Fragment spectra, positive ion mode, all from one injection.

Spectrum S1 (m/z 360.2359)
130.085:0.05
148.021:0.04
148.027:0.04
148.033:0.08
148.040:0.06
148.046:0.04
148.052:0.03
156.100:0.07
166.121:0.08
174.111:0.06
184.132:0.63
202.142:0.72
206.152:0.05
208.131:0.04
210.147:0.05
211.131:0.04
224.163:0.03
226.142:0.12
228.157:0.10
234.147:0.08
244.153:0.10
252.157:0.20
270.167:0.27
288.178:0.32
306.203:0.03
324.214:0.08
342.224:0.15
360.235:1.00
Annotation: Likely formula C18H33NO6 ([M+H]+, ion C18H34NO6+). Estimated probability 0.91. tR 3.0 min.
Fragment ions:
  360.235 C18H34NO6+ (precursor)
  342.224 C18H32NO5+ (loss of H2O)
  324.214 C18H30NO4+ (loss of 2 H2O)
  306.203 C18H28NO3+ (loss of 3 H2O)
  288.178 C14H26NO5+ (loss of C4H8O)
  270.167 C14H24NO4+ (loss of C4H10O2)
  244.153 C12H22NO4+
  228.157 C12H22NO3+
  226.142 C12H20NO3+
  224.163 C13H22NO2+
  211.131 C12H19O3+
  210.147 C12H20NO2+
  202.142 C10H20NO3+
  184.132 C10H18NO2+
  174.111 C8H16NO3+
  166.121 C10H16NO+
  156.100 C8H14NO2+
  130.085 C6H12NO2+

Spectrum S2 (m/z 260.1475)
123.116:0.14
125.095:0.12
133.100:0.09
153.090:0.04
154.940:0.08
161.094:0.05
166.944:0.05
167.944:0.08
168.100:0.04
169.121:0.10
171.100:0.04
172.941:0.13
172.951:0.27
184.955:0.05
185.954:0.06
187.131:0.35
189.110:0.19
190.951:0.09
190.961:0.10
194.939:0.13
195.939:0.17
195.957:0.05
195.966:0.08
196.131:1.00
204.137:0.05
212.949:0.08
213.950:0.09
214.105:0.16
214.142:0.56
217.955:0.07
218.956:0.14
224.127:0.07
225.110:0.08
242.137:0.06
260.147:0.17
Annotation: Likely formula C12H21NO5 ([M+H]+, ion C12H22NO5+). Estimated probability 0.97. tR 2.8 min.
Fragment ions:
  260.147 C12H22NO5+ (precursor)
  242.137 C12H20NO4+ (loss of H2O)
  225.110 C12H17O4+ (loss of H2O + NH3)
  224.127 C12H18NO3+ (loss of 2 H2O)
  214.142 C11H20NO3+ (loss of CH2O2)
  214.105 C10H16NO4+ (loss of C2H6O)
  196.131 C11H18NO2+ (loss of CH2O2 + H2O)
  189.110 C9H17O4+ (loss of C3H5NO)
  187.131 C10H19O3+ (loss of C2H3NO2)
  171.100 C9H15O3+ (loss of C3H7NO2)
  169.121 C10H17O2+ (loss of C2H5NO3)
  168.100 C9H14NO2+ (loss of C3H8O3)
  161.094 C11H13O+ (loss of CH9NO4)
  153.090 C9H13O2+
  133.100 C10H13+
  125.095 C8H13O+
  123.116 C9H15+

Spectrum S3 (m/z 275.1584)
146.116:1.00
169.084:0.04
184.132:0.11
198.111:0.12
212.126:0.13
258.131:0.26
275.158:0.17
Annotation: Likely formula C12H22N2O5 ([M+H]+, ion C12H23N2O5+). Estimated probability 1.00. tR 3.2 min.
Fragment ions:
  275.158 C12H23N2O5+ (precursor)
  258.131 C12H20NO5+ (loss of NH3)
  212.126 C11H18NO3+ (loss of CH5NO2)
  198.111 C10H16NO3+ (loss of C2H7NO2)
  184.132 C10H18NO2+ (loss of C2H5NO3)
  169.084 C9H13O3+
  146.116 C7H16NO2+

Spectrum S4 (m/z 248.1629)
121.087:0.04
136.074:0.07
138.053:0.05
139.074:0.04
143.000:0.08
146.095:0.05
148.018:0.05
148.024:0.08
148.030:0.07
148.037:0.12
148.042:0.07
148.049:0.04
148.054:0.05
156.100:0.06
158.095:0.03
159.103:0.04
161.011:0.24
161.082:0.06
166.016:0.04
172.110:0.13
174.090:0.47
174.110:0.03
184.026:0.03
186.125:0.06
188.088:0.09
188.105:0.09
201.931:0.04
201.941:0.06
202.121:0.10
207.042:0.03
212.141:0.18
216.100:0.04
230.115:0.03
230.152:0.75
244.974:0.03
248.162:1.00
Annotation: Composition C15H22NO2+; not identified further. Estimated probability 0.97. tR 2.5 min.
Fragment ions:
  248.162 C15H22NO2+ (precursor)
  230.152 C15H20NO+ (loss of H2O)
  212.141 C15H18N+ (loss of 2 H2O)
  202.121 C13H16NO+ (loss of C2H6O)
  188.105 C12H14NO+ (loss of C3H8O)
  186.125 C13H16N+ (loss of C2H6O2)
  174.090 C11H12NO+ (loss of C4H10O)
  172.110 C12H14N+ (loss of C3H8O2)
  158.095 C11H12N+ (loss of C4H10O2)
  156.100 C8H14NO2+ (loss of C7H8)
  146.095 C10H12N+
  139.074 C8H11O2+
  138.053 C7H8NO2+
  136.074 C8H10NO+

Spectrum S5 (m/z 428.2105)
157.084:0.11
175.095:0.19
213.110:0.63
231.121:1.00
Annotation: Likely formula C17H30O11 ([M+NH4]+, ion C17H34NO11+). Class: Saccharolipids. Estimated probability 0.99. tR 3.0 min.
Fragment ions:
  231.121 C11H19O5+
  213.110 C11H17O4+
  175.095 C8H15O4+
  157.084 C8H13O3+

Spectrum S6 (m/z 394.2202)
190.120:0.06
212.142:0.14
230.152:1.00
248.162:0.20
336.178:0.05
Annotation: Composition C21H32NO6+; not identified further. Estimated probability 0.96. tR 2.8 min.
Fragment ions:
  336.178 C18H26NO5+ (loss of C3H6O)
  248.162 C15H22NO2+
  230.152 C15H20NO+
  212.142 C15H18N+
  190.120 C12H16NO+

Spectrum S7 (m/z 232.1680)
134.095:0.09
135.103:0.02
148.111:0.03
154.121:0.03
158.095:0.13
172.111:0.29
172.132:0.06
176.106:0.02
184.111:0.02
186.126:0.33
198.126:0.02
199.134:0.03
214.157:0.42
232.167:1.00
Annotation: Likely formula C15H21NO ([M+H]+, ion C15H22NO+). Estimated probability 0.90. tR 2.7 min.
Fragment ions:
  232.167 C15H22NO+ (precursor)
  214.157 C15H20N+ (loss of H2O)
  198.126 C14H16N+ (loss of CH6O)
  186.126 C13H16N+ (loss of C2H6O)
  184.111 C13H14N+ (loss of C2H8O)
  176.106 C11H14NO+ (loss of C4H8)
  172.111 C12H14N+ (loss of C3H8O)
  158.095 C11H12N+ (loss of C4H10O)
  154.121 C9H16NO+ (loss of C6H6)
  148.111 C10H14N+ (loss of C5H8O)
  134.095 C9H12N+ (loss of C6H10O)

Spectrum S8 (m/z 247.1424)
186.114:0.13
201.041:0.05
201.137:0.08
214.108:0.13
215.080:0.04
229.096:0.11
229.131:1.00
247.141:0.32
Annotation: Composition C14H19N2O2+; not identified further. Estimated probability 1.00. tR 3.0 min.
Fragment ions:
  247.141 C14H19N2O2+ (precursor)
  229.131 C14H17N2O+ (loss of H2O)
  214.108 C13H14N2O+•
  201.137 C13H17N2+ (loss of CH2O2)
  186.114 C12H14N2+•

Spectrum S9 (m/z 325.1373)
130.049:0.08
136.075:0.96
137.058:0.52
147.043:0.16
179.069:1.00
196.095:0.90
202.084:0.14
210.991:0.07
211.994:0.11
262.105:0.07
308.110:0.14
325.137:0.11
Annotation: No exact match. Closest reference: Glutamyltyrosine, NC(CCC(=O)NC(Cc1ccc(O)cc1)C(=O)O)C(=O)O ([M+H]+ 311.1238), shifted by +14.0157 (+CH2). So [M+H]+ of C15H20N2O6. Reads as one more CH2 (methylated form or homolog). The formula is firmer than the structure. tR 2.5 min.
Fragment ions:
  325.137 C15H21N2O6+ (precursor)
  308.110 C15H18NO6+ (loss of NH3)
  262.105 C14H16NO4+ (loss of CH5NO2)
  202.084 C12H12NO2+
  196.095 C10H14NO3+
  179.069 C10H11O3+
  147.043 C9H7O2+
  137.058 C8H9O2+
  136.075 C8H10NO+
  130.049 C5H8NO3+

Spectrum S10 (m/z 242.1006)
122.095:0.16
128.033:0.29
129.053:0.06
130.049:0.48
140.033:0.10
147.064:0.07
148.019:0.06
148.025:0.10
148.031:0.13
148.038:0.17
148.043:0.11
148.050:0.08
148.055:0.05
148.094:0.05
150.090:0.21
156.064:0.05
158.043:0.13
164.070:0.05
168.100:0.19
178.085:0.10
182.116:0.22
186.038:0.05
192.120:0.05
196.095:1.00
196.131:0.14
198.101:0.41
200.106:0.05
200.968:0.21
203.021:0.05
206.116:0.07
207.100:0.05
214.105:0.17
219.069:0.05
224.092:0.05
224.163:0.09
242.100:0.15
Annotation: Composition C11H16NO5+; not identified further. Estimated probability 0.98. tR 2.8 min.
Fragment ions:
  242.100 C11H16NO5+ (precursor)
  214.105 C10H16NO4+ (loss of CO)
  196.095 C10H14NO3+ (loss of CH2O2)
  186.038 C7H8NO5+ (loss of C4H8)
  178.085 C10H12NO2+ (loss of CH2O2 + H2O)
  168.100 C9H14NO2+ (loss of C2H2O3)
  164.070 C9H10NO2+ (loss of C2H6O3)
  158.043 C6H8NO4+ (loss of C5H8O)
  156.064 C7H10NO3+ (loss of C4H6O2)
  150.090 C9H12NO+ (loss of C2H4O4)
  147.064 C6H11O4+ (loss of C5H5NO)
  140.033 C6H6NO3+
  130.049 C5H8NO3+
  129.053 C6H9O3+
  128.033 C5H6NO3+
  122.095 C8H12N+

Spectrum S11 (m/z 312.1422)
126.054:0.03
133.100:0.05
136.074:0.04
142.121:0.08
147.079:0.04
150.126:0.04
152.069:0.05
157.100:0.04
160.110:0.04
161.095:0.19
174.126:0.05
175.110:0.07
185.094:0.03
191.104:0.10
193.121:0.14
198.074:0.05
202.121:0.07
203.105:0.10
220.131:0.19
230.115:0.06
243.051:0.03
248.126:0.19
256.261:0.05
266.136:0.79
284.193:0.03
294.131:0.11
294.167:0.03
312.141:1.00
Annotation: [M+H]+ of C15H21NO6. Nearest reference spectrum 3-Pyrrolidineacetic acid, 2-carboxy-4-[(1Z,3E,5R)-5-carboxy-1-methyl-1,3-hexadien-1-yl]-, (2S,3S,4S)-, CC(=CC=CC(C)C(=O)O)C1CNC(C(=O)O)C1CC(=O)O; the fit is partial, so an isomer is as likely. tR 2.7 min.
Fragment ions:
  312.141 C15H22NO6+ (precursor)
  294.131 C15H20NO5+ (loss of H2O)
  266.136 C14H20NO4+ (loss of CH2O2)
  248.126 C14H18NO3+ (loss of CH2O2 + H2O)
  230.115 C14H16NO2+ (loss of CH6O4)
  220.131 C13H18NO2+ (loss of C2H4O4)
  203.105 C13H15O2+
  202.121 C13H16NO+
  198.074 C9H12NO4+
  193.121 C12H17O2+
  191.104 C12H15O2+
  175.110 C12H15O+
  161.095 C11H13O+
  152.069 C8H10NO2+
  126.054 C6H8NO2+

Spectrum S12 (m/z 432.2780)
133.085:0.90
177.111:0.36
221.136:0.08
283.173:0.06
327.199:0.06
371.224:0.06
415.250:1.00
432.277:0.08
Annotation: [M+NH4]+ of C18H38O10: Nonaethylene glycol, OCCOCCOCCOCCOCCOCCOCCOCCOCCO. Estimated probability 0.91. tR 3.0 min.
Possible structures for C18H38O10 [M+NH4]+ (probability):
  Nonaethylene glycol, OCCOCCOCCOCCOCCOCCOCCOCCOCCO (0.91)
  other (0.09)
Fragment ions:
  432.277 C18H42NO10+ (precursor)
  415.250 C18H39O10+ (loss of NH3)
  371.224 C16H35O9+ from *OCCOCCOCCOCCOCCOCCOCCOCCO
  327.199 C14H31O8+ from *OCCOCCOCCOCCOCCOCCOCCO
  283.173 C12H27O7+ from *OCCOCCOCCOCCOCCOCCO
  221.136 C10H21O5+ from *CCOCCOCCOCCOCCO
  177.111 C8H17O4+ from *CCOCCOCCOCCO
  133.085 C6H13O3+ from *CCOCCOCCO

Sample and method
Listed for the study as a whole: Synechococcus, environmental samples
MS platform: Orbitrap Fusion
Preparation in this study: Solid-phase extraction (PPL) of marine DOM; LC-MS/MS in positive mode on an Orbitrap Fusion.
Sample: method: positive mode MS2, Orbitrap Fusion; material: algal extract
Dataset: DOM Interlab-LCMS 2021 - lab20
